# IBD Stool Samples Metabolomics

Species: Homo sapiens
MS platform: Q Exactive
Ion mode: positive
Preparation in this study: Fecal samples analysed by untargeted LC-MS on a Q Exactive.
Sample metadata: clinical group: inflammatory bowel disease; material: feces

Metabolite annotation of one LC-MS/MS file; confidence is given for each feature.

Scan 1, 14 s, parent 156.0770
large, above 20% of base peak: 110.071 [C5H8N3+ (loss of CH2O2)]. small, below 20%: 156.077 [C6H10N3O2+ (precursor)] 95.060 [C5H7N2+ (loss of CH3NO2)] 111.075.
Identity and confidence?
The ion is C6H10N3O2+. Class: Carboxylic acids and derivatives.

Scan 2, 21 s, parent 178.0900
large, above 20% of base peak: 133.032 [C5H9O2S+ (loss of C2H7N)] 178.090 [C7H16NO2S+ (precursor)] 132.085 [C6H14NS+ (loss of CH2O2)]. small, below 20%: 130.087 [C6H12NO2+ (loss of CH4S)] 84.081 [C5H10N+ (loss of C2H6O2S)] 102.055 [C4H8NO2+ (loss of C3H8S)] 87.026 [C4H7S+ (loss of C3H9NO2)] 134.036 58.066 [C3H8N+ (loss of C4H8O2S)] 61.011 [C2H5S+ (loss of C5H11NO2)].
What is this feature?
The ion is C7H16NO2S+.

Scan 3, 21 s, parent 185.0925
large, above 20% of base peak: 185.093 [C8H13N2O3+ (precursor)] 70.065 [C4H8N+ (loss of C4H5NO3)] 149.071 [C8H9N2O+ (loss of 2 H2O)] 167.082 [C8H11N2O2+ (loss of H2O)] 157.097 [C7H13N2O2+ (loss of CO)]. small, below 20%: 139.087 [C7H11N2O+ (loss of CH2O2)] 60.045 [C2H6NO+ (loss of C6H7NO2)] 128.071 [C6H10NO2+ (loss of C2H3NO)] 116.071 [C5H10NO2+ (loss of C3H3NO)] 140.071 [C7H10NO2+ (loss of CH3NO)] 121.076 [C7H9N2+ (loss of CH2O2 + H2O)] 72.081 [C4H10N+ (loss of C4H3NO3)] 86.097 [C5H12N+ (loss of C3HNO3)] 98.060 [C5H8NO+ (loss of C3H5NO2)] 125.071 [C6H9N2O+ (loss of C2H4O2)] 169.061 [C7H9N2O3+ (loss of CH4)] 84.045 [C4H6NO+ (loss of C4H7NO2)] 137.071 [C7H9N2O+ (loss of CH4O2)].
Best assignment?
The ion is C8H13N2O3+.

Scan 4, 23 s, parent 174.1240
large, above 20% of base peak: 128.071 [C6H10NO2+ (loss of CH6N2)] 72.081 [C4H10N+ (loss of C3H6N2O2)] 130.123 129.103 [C6H13N2O+ (loss of CH3NO)] 118.087 [C5H12NO2+ (loss of C2H4N2)] 115.087 [C5H11N2O+ (loss of C2H5NO)] 70.065 [C4H8N+ (loss of C3H8N2O2)] 174.124 [C7H16N3O2+ (precursor)] 157.097 [C7H13N2O2+ (loss of NH3)] 86.097 [C5H12N+ (loss of C2H4N2O2)] 156.066 159.077 86.060 [C4H8NO+ (loss of C3H8N2O)] 116.071 [C5H10NO2+ (loss of C2H6N2)]. small, below 20%: 60.081 [C3H10N+ (loss of C4H6N2O2)] 87.044 [C4H7O2+ (loss of C3H9N3)] 140.071 60.056.
What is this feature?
Likely formula C7H15N3O2 ([M+H]+, ion C7H16N3O2+). Class: Carboxylic acids and derivatives.
Ranked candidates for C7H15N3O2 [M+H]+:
CN=C(N)NC(C(=O)O)C(C)C (in silico) (5%)
CN=C(NC)NCCCC(=O)O (in silico) (4%)
NIO, CC(=N)NCCCC(N)C(=O)O (4%)
something else (87%)

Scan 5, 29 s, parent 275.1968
large, above 20% of base peak: 275.197 [C13H27N2O4+ (precursor)] 84.081 [C5H10N+ (loss of C8H17NO4)] 130.087 [C6H12NO2+ (loss of C7H15NO2)] 173.129. small, below 20%: 187.145 [C9H19N2O2+ (loss of C4H8O2)] 257.186 [C13H25N2O3+ (loss of H2O)] 205.155 [C9H21N2O3+ (loss of C4H6O)] 142.123 [C8H16NO+ (loss of C5H11NO3)] 124.112 [C8H14N+ (loss of C5H13NO4)] 86.097 [C5H12N+ (loss of C8H15NO4)] 239.176 [C13H23N2O2+ (loss of 2 H2O)] 169.134 [C9H17N2O+ (loss of C4H10O3)] 72.081 201.124 126.128 [C8H16N+ (loss of C5H11NO4)] 158.118 [C8H16NO2+ (loss of C5H11NO2)] 71.049 258.190.
Identity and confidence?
Level 3: related to the [M+H]+ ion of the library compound, CC(=O)NC(CCCCNC(C)CO)C(=O)O, with +C2H4 (+28.0313 Da). 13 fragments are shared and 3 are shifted. Ion C13H27N2O4+, neutral C13H26N2O4. The scaffold is a hypothesis.

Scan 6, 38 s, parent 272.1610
large, above 20% of base peak: 116.071 [C5H10NO2+ (loss of C7H12N2O2)] 129.103 [C6H13N2O+ (loss of C6H9NO3)] 70.066 [C4H8N+] 72.081 [C4H10N+]. small, below 20%: 86.097 [C5H12N+ (loss of C7H10N2O4)] 171.077 [C7H11N2O3+ (loss of C5H11NO)] 157.097 [C7H13N2O2+ (loss of C5H9NO2)] 128.107 [C7H14NO+ (loss of C5H8N2O3)] 186.113 [C9H16NO3+ (loss of C3H6N2O)] 84.081 [C5H10N+ (loss of C7H12N2O4)] 130.123 [C7H16NO+ (loss of C5H6N2O3)] 117.074 157.134 [C8H17N2O+ (loss of C4H5NO3)] 153.066 [C7H9N2O2+ (loss of C5H13NO2)] 130.087 [C6H12NO2+ (loss of C6H10N2O2)] 115.087 [C5H11N2O+ (loss of C7H11NO3)] 185.129 [C9H17N2O2+ (loss of C3H5NO2)] 145.076 [C9H9N2+ (loss of C3H13NO4)].
Annotation?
Likely formula C12H21N3O4 ([M+H]+, ion C12H22N3O4+).
Ranked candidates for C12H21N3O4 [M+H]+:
Val-Gly-Pro, CC(C)C(N)C(=O)NCC(=O)N1CCCC1C(=O)O (8%)
Gly-Val-Pro, CC(C)C(NC(=O)CN)C(=O)N1CCCC1C(=O)O (8%)
something else (84%)

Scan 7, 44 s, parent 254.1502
large, above 20% of base peak: 195.113 [C10H15N2O2+ (loss of C2H5NO)] 148.112 [C10H14N+ (loss of C2H6N2O3)] 254.150 [C12H20N3O3+ (precursor)] 175.123 [C11H15N2+ (loss of CH5NO3)]. small, below 20%: 140.035 [C6H6NO3+ (loss of C6H14N2)] 84.081 [C5H10N+ (loss of C7H10N2O3)] 87.044 [C4H7O2+ (loss of C8H13N3O)] 196.117 194.130 [C10H16N3O+ (loss of C2H4O2)] 237.124 [C12H17N2O3+ (loss of NH3)] 70.066 [C4H8N+ (loss of C8H12N2O3)] 149.116 212.140 [C10H18N3O2+ (loss of C2H2O)] 167.118 [C9H15N2O+ (loss of C3H5NO2)] 191.118 [C11H15N2O+ (loss of CH5NO2)] 219.113 [C12H15N2O2+ (loss of H2O + NH3)] 127.039 [C6H7O3+ (loss of C6H13N3)] 227.140 [C11H19N2O3+ (loss of HCN)].
Which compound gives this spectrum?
Best ion formula, uncertain: C12H20N3O3+.

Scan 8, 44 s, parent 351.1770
large, above 20% of base peak: 231.134 [C10H19N2O4+ (loss of C4H8O4)] 132.102 [C6H14NO2+] 86.097 [C5H12N+] 143.118 [C7H15N2O+] 189.124 [C8H17N2O3+ (loss of C6H10O5)] 185.129 [C9H17N2O2+ (loss of C5H10O6)] 267.134 [C13H19N2O4+ (loss of CH8O4)] 221.129 [C12H17N2O2+ (loss of C2H10O6)]. small, below 20%: 70.066 [C4H8N+] 136.076 [C8H10NO+] 84.081 [C5H10N+] 72.045 [C3H6NO+] 85.029 [C4H5O2+] 130.087 [C6H12NO2+] 129.102 [C6H13N2O+] 171.113 [C8H15N2O2+ (loss of C6H12O6)] 167.118 [C9H15N2O+ (loss of C5H12O7)] 254.112.
Identity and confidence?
Likely formula C14H26N2O8 ([M+H]+, ion C14H27N2O8+).

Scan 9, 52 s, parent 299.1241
large, above 20% of base peak: 222.076 [C11H12NO4+ (loss of C2H7NO2)] 264.087 [C13H14NO5+ (loss of H2O + NH3)] 194.082 [C10H12NO3+ (loss of C3H7NO3)] 246.076 [C13H12NO4+ (loss of 2 H2O + NH3)] 221.092 [C11H13N2O3+ (loss of C2H6O3)] 178.087 [C10H12NO2+ (loss of C3H7NO4)] 239.103 [C11H15N2O4+ (loss of C2H4O2)] 87.044 [C4H7O2+] 236.092 [C12H14NO4+ (loss of CH5NO2)]. small, below 20%: 116.071 [C5H10NO2+ (loss of C8H9NO4)] 89.060 [C4H9O2+] 86.097 [C5H12N+] 204.066 [C11H10NO3+ (loss of C2H9NO3)] 265.091 160.076 [C10H10NO+ (loss of C3H9NO5)] 203.082 [C11H11N2O2+ (loss of C2H8O4)] 223.080 196.098 [C10H14NO3+ (loss of C3H5NO3)].
What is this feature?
Best ion formula, uncertain: C13H19N2O6+.
Ranked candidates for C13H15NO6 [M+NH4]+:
O=C(O)CCc1cc(O)c2n(c1=O)C(C(=O)O)CCC2 (16%)
something else (84%)

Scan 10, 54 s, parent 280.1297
large, above 20% of base peak: 120.081 [C8H10N+ (loss of C5H8N2O4)] 177.103 [C10H13N2O+ (loss of C3H5NO3)] 84.081 [C5H10N+ (loss of C8H8N2O4)] 200.071 [C12H10NO2+ (loss of CH8N2O2)]. small, below 20%: 175.087 [C10H11N2O+ (loss of C3H7NO3)] 246.076 87.055 [C3H7N2O+ (loss of C10H11NO3)] 149.024 [C8H5O3+ (loss of C5H13N3O)] 136.076 [C8H10NO+ (loss of C5H8N2O3)] 221.092 [C11H13N2O3+ (loss of C2H5NO)] 86.097 [C5H12N+ (loss of C8H6N2O4)] 150.128 [C10H16N+ (loss of C3H2N2O4)] 263.103 [C13H15N2O4+ (loss of NH3)] 72.081 [C4H10N+] 121.084 70.066 [C4H8N+] 203.118 [C12H15N2O+ (loss of CH3NO3)] 56.050 [C3H6N+].
What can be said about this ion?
Likely formula C13H17N3O4 ([M+H]+, ion C13H18N3O4+).
Ranked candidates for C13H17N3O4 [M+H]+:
asparaginyl-phenylalanine, NC(=O)CC(N)C(=O)NC(Cc1ccccc1)C(=O)O (12%)
Gly-Phe-Gly, NCC(=O)NC(Cc1ccccc1)C(=O)NCC(=O)O (5%)
something else (83%)

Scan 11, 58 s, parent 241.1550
large, above 20% of base peak: 241.155 [C12H21N2O3+ (precursor)]. small, below 20%: 195.150 [C11H19N2O+ (loss of CH2O2)] 223.108 86.097 [C5H12N+ (loss of C7H9NO3)] 70.066 [C4H8N+ (loss of C8H13NO3)] 98.060 [C5H8NO+ (loss of C7H13NO2)] 84.081 [C5H10N+ (loss of C7H11NO3)] 126.056 [C6H8NO2+ (loss of C6H13NO)] 224.056 223.071 178.050 205.098 197.092 [C9H13N2O3+ (loss of C3H8)] 72.081 [C4H10N+ (loss of C8H11NO3)] 113.060 [C6H9O2+ (loss of C6H12N2O)] 196.097 [C10H14NO3+ (loss of C2H7N)] 211.058 152.071 [C8H10NO2+ (loss of C4H11NO)].
Identity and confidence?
The ion is C12H21N2O3+.

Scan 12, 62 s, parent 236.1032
large, above 20% of base peak: 236.103 [C11H14N3O3+ (precursor)] 142.050 [C6H8NO3+ (loss of C5H6N2)] 190.123 192.066 [C10H10NO3+ (loss of CH4N2)] 190.098 [C10H12N3O+ (loss of CH2O2)] 114.055 [C5H8NO2+ (loss of C6H6N2O)] 166.087 [C9H12NO2+ (loss of C2H2N2O)] 120.081 [C8H10N+ (loss of C3H4N2O3)] 109.076 [C6H9N2+ (loss of C5H5NO3)]. small, below 20%: 125.071 [C6H9N2O+ (loss of C5H5NO2)] 84.045 [C4H6NO+ (loss of C7H8N2O2)] 164.071 [C9H10NO2+ (loss of C2H4N2O)] 162.103 [C9H12N3+ (loss of C2H2O3)] 191.127 86.096 213.923 90.977 87.044 [C4H7O2+ (loss of C7H7N3O)].
Annotation?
The ion is C11H14N3O3+.

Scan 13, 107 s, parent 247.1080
large, above 20% of base peak: 156.081 [C11H10N+ (loss of C2H5NO3)] 224.928. small, below 20%: 247.108 [C13H15N2O3+ (precursor)] 230.082 [C13H12NO3+ (loss of NH3)] 188.070 [C11H10NO2+ (loss of C2H5NO)] 86.097 174.092 [C11H12NO+ (loss of C2H3NO2)] 229.098 [C13H13N2O2+ (loss of H2O)] 130.066 [C9H8N+ (loss of C4H7NO3)] 157.084 144.081 [C10H10N+ (loss of C3H5NO3)] 184.076 [C12H10NO+ (loss of CH5NO2)] 124.087 84.960 170.060 [C11H8NO+ (loss of C2H7NO2)] 160.076 [C10H10NO+ (loss of C3H5NO2)] 146.060 [C9H8NO+ (loss of C4H7NO2)] 230.048.
Annotation?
Likely formula C13H14N2O3 ([M+H]+, ion C13H15N2O3+).
Ranked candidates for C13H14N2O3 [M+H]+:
O=C(O)C1Cc2c([nH]c3ccccc23)C(CO)N1 (28%)
N-Acetyltryptophan, CC(=O)NC(Cc1c[nH]c2ccccc12)C(=O)O (4%)
something else (68%)

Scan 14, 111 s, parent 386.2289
large, above 20% of base peak: 386.229 [C18H32N3O6+ (precursor)] 70.066 [C4H8N+] 110.072 [C5H8N3+] 340.224 [C17H30N3O4+ (loss of CH2O2)]. small, below 20%: 156.077 [C6H10N3O2+] 86.097 [C5H12N+] 84.081 [C5H10N+] 72.081 [C4H10N+] 129.103 [C6H13N2O+] 91.888 229.155 [C11H21N2O3+ (loss of C7H11NO3)] 314.239 125.957 95.909 371.349 111.951 91.891 63.094.
What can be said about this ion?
Best ion formula, uncertain: C18H32N3O6+.

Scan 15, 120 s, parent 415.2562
large, above 20% of base peak: 215.139 [C10H19N2O3+] 70.065 [C4H8N+] 86.097 [C5H12N+] 173.129 [C8H17N2O2+] 72.081 [C4H10N+]. small, below 20%: 84.081 [C5H10N+] 129.103 [C6H13N2O+] 120.081 [C8H10N+] 216.143 84.045 [C4H6NO+] 201.124 [C9H17N2O3+] 116.071 [C5H10NO2+] 136.076 [C8H10NO+] 229.155 [C11H21N2O3+ (loss of C8H14N2O3)] 71.086 [C5H11+] 389.985 91.889 110.071 [C5H8N3+].
Best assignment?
Likely formula C19H34N4O6 ([M+H]+, ion C19H35N4O6+).
Ranked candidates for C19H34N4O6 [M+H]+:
CCC(C)C(NC(=O)C(N)CO)C(=O)N1CCCC1C(=O)NC(C(=O)O)C(C)C (in silico) (8%)
CC(C)CC(NC(=O)C(N)CO)C(=O)N1CCCC1C(=O)NC(C(=O)O)C(C)C (in silico) (4%)
something else (88%)

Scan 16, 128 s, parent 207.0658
large, above 20% of base peak: 121.029 [C7H5O2+ (loss of C4H6O2)] 147.044 [C9H7O2+ (loss of C2H4O2)] 133.065 [C9H9O+ (loss of C2H2O3)] 162.055 161.060 [C10H9O2+ (loss of CH2O2)]. small, below 20%: 179.071 [C10H11O3+ (loss of CO)] 189.055 [C11H9O3+ (loss of H2O)] 207.066 [C11H11O4+ (precursor)] 84.960 122.032 148.048 85.029 [C4H5O2+ (loss of C7H6O2)] 184.970 149.097 123.045 [C7H7O2+ (loss of C4H4O2)] 163.076 [C10H11O2+ (loss of CO2)] 190.050 134.068.
Which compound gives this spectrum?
The ion is C11H11O4+.

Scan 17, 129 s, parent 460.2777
large, above 20% of base peak: 86.097 [C5H12N+] 159.113 [C7H15N2O2+] 187.108 [C8H15N2O3+] 72.081 [C4H10N+]. small, below 20%: 300.192 [C14H26N3O4+ (loss of C6H12N2O3)] 185.129 [C9H17N2O2+] 70.065 [C4H8N+] 136.076 [C8H10NO+] 251.103 [C12H15N2O4+] 161.092 [C6H13N2O3+] 84.081 [C5H10N+] 157.134 [C8H17N2O+] 129.103 [C6H13N2O+] 274.176 [C12H24N3O4+ (loss of C8H14N2O3)] 69.070 [C5H9+] 87.100 87.055 [C3H7N2O+] 116.071 [C5H10NO2+].
Identity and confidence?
Likely formula C20H37N5O7 ([M+H]+, ion C20H38N5O7+).
Ranked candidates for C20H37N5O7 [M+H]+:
CCC(C)C(NC(=O)C(NC(=O)C(N)CO)C(C)C)C(=O)NC(C)C(=O)NC(C)C(=O)O (in silico) (11%)
something else (89%)

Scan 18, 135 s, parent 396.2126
large, above 20% of base peak: 120.045 [C7H6NO+] 86.097 [C5H12N+] 187.145 [C9H19N2O2+]. small, below 20%: 120.081 [C8H10N+] 215.139 [C10H19N2O3+ (loss of C9H11NO3)] 74.060 [C3H8NO+] 182.082 [C9H12NO3+] 84.081 [C5H10N+] 116.071 [C5H10NO2+] 272.186 [C14H26NO4+ (loss of C5H4N2O2)] 142.123 [C8H16NO+] 283.129 [C13H19N2O5+ (loss of C6H11NO)] 136.076 [C8H10NO+] 72.081 [C4H10N+] 70.066 [C4H8N+] 352.187 [C17H26N3O5+ (loss of C2H4O)] 104.053 129.103 [C6H13N2O+].
What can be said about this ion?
Likely formula C19H29N3O6 ([M+H]+, ion C19H30N3O6+).

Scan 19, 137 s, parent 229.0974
large, above 20% of base peak: 229.097 [C13H13N2O2+ (precursor)] 183.092 [C12H11N2+ (loss of CH2O2)] 158.097 [C11H12N+ (loss of C2HNO2)]. small, below 20%: 188.071 [C11H10NO2+ (loss of C2H3N)] 214.087 184.095 130.065 [C9H8N+ (loss of C4H5NO2)] 146.060 [C9H8NO+ (loss of C4H5NO)] 168.081 [C12H10N+ (loss of CH3NO2)].
What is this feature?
The ion is C13H13N2O2+.

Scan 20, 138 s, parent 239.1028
large, above 20% of base peak: 225.087 [C10H13N2O4+ (loss of CH2)] 197.093 [C9H13N2O3+ (loss of C2H2O)] 175.123. small, below 20%: 211.144 221.129 148.112 [C10H14N+ (loss of CHNO4)] 226.091 239.102 [C11H15N2O4+ (precursor)] 134.097 [C9H12N+ (loss of C2H3NO4)] 222.076 [C11H12NO4+ (loss of NH3)] 84.081 [C5H10N+ (loss of C6H5NO4)] 194.118 111.056 [C5H7N2O+ (loss of C6H8O3)] 197.129 89.060 [C4H9O2+ (loss of C7H6N2O2)] 179.082 [C9H11N2O2+ (loss of C2H4O2)].
What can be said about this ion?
Likely formula C11H14N2O4 ([M+H]+, ion C11H15N2O4+).

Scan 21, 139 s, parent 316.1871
large, above 20% of base peak: 316.187 [C14H26N3O5+ (precursor)] 298.176 [C14H24N3O4+ (loss of H2O)]. small, below 20%: 158.118 [C8H16NO2+ (loss of C6H10N2O3)] 141.066 [C6H9N2O2+ (loss of C8H17NO3)] 86.097 [C5H12N+] 299.180 280.166 [C14H22N3O3+ (loss of 2 H2O)] 72.081 [C4H10N+] 90.055 [C3H8NO2+] 284.161 [C13H22N3O4+ (loss of CH4O)] 84.081 [C5H10N+] 140.108 [C8H14NO+ (loss of C6H12N2O4)] 70.065 [C4H8N+] 113.071 [C5H9N2O+] 132.077 [C4H10N3O2+ (loss of C10H16O3)] 114.067 [C4H8N3O+] 120.081 [C8H10N+ (loss of C6H16N2O5)] 116.071 [C5H10NO2+].
Which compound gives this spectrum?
The ion is C14H26N3O5+.

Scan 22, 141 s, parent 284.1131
large, above 20% of base peak: 249.076 [C13H13O5+ (loss of H2O + NH3)] 189.055 [C11H9O3+ (loss of C2H9NO3)] 231.065 [C13H11O4+ (loss of 2 H2O + NH3)] 86.097 188.071 [C11H10NO2+ (loss of C2H8O4)]. small, below 20%: 70.066 205.086 [C12H13O3+ (loss of CH5NO3)] 190.058 72.081 250.080 146.060 120.081 89.060 [C4H9O2+ (loss of C9H9NO4)] 203.071 [C12H11O3+ (loss of CH7NO3)] 142.159 138.092 284.112 [C13H18NO6+ (precursor)] 140.071.
Best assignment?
The ion is C13H18NO6+.

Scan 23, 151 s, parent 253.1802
large, above 20% of base peak: 95.086 [C7H11+ (loss of C8H14O3)] 235.169 [C15H23O2+ (loss of H2O)] 109.101 [C8H13+ (loss of C7H12O3)] 223.169 81.070 [C6H9+ (loss of C9H16O3)] 107.086 [C8H11+ (loss of C7H14O3)] 175.149 [C13H19+ (loss of C2H6O3)] 119.086 [C9H11+ (loss of C6H14O3)] 217.159 [C15H21O+ (loss of 2 H2O)] 191.144 [C13H19O+ (loss of C2H6O2)] 173.133 [C13H17+ (loss of C2H8O3)] 123.117 [C9H15+ (loss of C6H10O3)] 135.117 [C10H15+ (loss of C5H10O3)] 133.102 [C10H13+ (loss of C5H12O3)]. small, below 20%: 121.101 [C9H13+ (loss of C6H12O3)] 236.173 189.164 253.180 [C15H25O3+ (precursor)].
Identity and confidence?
Level 3: related to the [M+H-H2O]+ ion of 5-hydroxyculmorin, CC1(C)C(O)CCC2(C)C3C(O)CC2(C)C(O)C31, with +O (+15.9949 Da). 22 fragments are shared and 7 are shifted. Ion formula C15H25O3+. The scaffold is a hypothesis.

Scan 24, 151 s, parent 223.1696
large, above 20% of base peak: 95.086 [C7H11+ (loss of C7H12O2)] 81.070 [C6H9+ (loss of C8H14O2)] 109.101 [C8H13+ (loss of C6H10O2)] 107.086 [C8H11+ (loss of C6H12O2)] 123.117 [C9H15+ (loss of C5H8O2)] 223.169 [C14H23O2+ (precursor)] 163.148 [C12H19+ (loss of C2H4O2)]. small, below 20%: 117.070 [C9H9+ (loss of C5H14O2)] 113.964 93.070 [C7H9+ (loss of C7H14O2)] 155.975 141.959 200.973 177.957 121.102 [C9H13+ (loss of C5H10O2)] 67.055 [C5H7+ (loss of C9H16O2)] 205.159 [C14H21O+ (loss of H2O)] 81.034 [C5H5O+ (loss of C9H18O)].
Best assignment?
The ion is C14H23O2+. Co-elutes with 23, which gives this ion as a fragment: possibly formed in the source.

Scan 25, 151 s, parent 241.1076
large, above 20% of base peak: 117.070 [C9H9+ (loss of C3H8O5)] 195.102 [C11H15O3+ (loss of CH2O2)] 177.091 [C11H13O2+ (loss of CH2O2 + H2O)] 163.075 [C10H11O2+ (loss of C2H6O3)] 223.169 81.034 [C5H5O+ (loss of C7H12O4)]. small, below 20%: 149.096 [C10H13O+ (loss of C2H4O4)] 135.081 [C9H11O+ (loss of C3H6O4)] 107.086 [C8H11+ (loss of C4H6O5)] 95.086 [C7H11+ (loss of C5H6O5)] 205.086 [C12H13O3+ (loss of 2 H2O)] 119.086 [C9H11+ (loss of C3H6O5)] 118.073 223.097 [C12H15O4+ (loss of H2O)] 131.086 [C10H11+ (loss of C2H6O5)] 121.065 [C8H9O+ (loss of C4H8O4)] 91.054 [C7H7+ (loss of C5H10O5)] 81.070 [C6H9+ (loss of C6H8O5)].
What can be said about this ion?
Likely formula C12H16O5 ([M+H]+, ion C12H17O5+).

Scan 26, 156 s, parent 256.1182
large, above 20% of base peak: 198.113 [C10H16NO3+ (loss of C2H2O2)] 134.097 [C9H12N+ (loss of C3H6O5)] 210.113 [C11H16NO3+ (loss of CH2O2)] 152.107 [C9H14NO+ (loss of C3H4O4)] 256.119 [C12H18NO5+ (precursor)] 126.066 93.057 [C6H7N+•] 164.107 [C10H14NO+ (loss of C2H4O4)] 238.107 [C12H16NO4+ (loss of H2O)] 86.096 [C5H12N+ (loss of C7H6O5)] 85.065 [C5H9O+ (loss of C7H9NO4)] 89.060 [C4H9O2+ (loss of C8H9NO3)]. small, below 20%: 144.102 [C7H14NO2+ (loss of C5H4O3)] 184.145 192.103 [C11H14NO2+ (loss of CH2O2 + H2O)] 120.069 117.070 [C9H9+ (loss of C3H9NO5)] 238.144.
Which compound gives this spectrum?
Likely formula C12H17NO5 ([M+H]+, ion C12H18NO5+).

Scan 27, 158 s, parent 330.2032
large, above 20% of base peak: 330.203 [C15H28N3O5+ (precursor)] 312.192 [C15H26N3O4+ (loss of H2O)]. small, below 20%: 298.177 [C14H24N3O4+ (loss of CH4O)] 141.066 [C6H9N2O2+ (loss of C9H19NO3)] 86.097 [C5H12N+] 313.196 294.182 [C15H24N3O3+ (loss of 2 H2O)] 173.129 [C8H17N2O2+ (loss of C7H11NO3)] 84.081 [C5H10N+] 72.081 [C4H10N+] 172.134 [C9H18NO2+ (loss of C6H10N2O3)] 113.071 [C5H9N2O+] 90.055 [C3H8NO2+] 133.065 [C9H9O+ (loss of C6H19N3O4)] 70.066 [C4H8N+] 201.124 [C9H17N2O3+ (loss of C6H11NO2)] 123.044 [C7H7O2+] 116.071 [C5H10NO2+].
What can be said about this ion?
The ion is C15H28N3O5+.

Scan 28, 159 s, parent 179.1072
large, above 20% of base peak: 119.086 [C9H11+ (loss of C2H4O2)] 133.102 [C10H13+ (loss of CH2O2)] 91.054 [C7H7+ (loss of C4H8O2)]. small, below 20%: 179.107 [C11H15O2+ (precursor)] 111.969 161.096 [C11H13O+ (loss of H2O)] 137.097 [C9H13O+ (loss of C2H2O)] 120.089 105.070 [C8H9+ (loss of C3H6O2)] 117.070 [C9H9+ (loss of C2H6O2)] 129.979 139.964 89.060.
What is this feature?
The ion is C11H15O2+.

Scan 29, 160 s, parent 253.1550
large, above 20% of base peak: 148.076 [C9H10NO+ (loss of C4H11NO2)] 208.097 [C11H14NO3+ (loss of C2H7N)]. small, below 20%: 87.044 [C4H7O2+ (loss of C9H14N2O)] 235.108 149.079 235.144 [C13H19N2O2+ (loss of H2O)] 194.119 [C11H16NO2+ (loss of C2H5NO)] 209.101 190.087 [C11H12NO2+ (loss of C2H9NO)] 253.155 [C13H21N2O3+ (precursor)] 120.081 [C8H10N+ (loss of C5H11NO3)] 207.113 [C11H15N2O2+ (loss of C2H6O)] 217.123 144.081 [C10H10N+ (loss of C3H11NO3)] 231.054 94.065 [C6H8N+ (loss of C7H13NO3)].
Best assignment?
Likely formula C13H17NO3 ([M+NH4]+, ion C13H21N2O3+).
